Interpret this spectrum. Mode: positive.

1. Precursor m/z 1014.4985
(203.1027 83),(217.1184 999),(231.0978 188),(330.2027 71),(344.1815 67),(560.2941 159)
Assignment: No annotation. Retention time: 2.9 min.

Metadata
Source: Escherichia coli
Mass spectrometer: Orbitrap ID-X
Preparation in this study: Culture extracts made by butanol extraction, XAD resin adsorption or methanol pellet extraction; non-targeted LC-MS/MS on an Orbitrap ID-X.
Sample: method: Orbitrap ID-X LC-MS/MS; medium: LB; extract: methanol pellet extraction
Project: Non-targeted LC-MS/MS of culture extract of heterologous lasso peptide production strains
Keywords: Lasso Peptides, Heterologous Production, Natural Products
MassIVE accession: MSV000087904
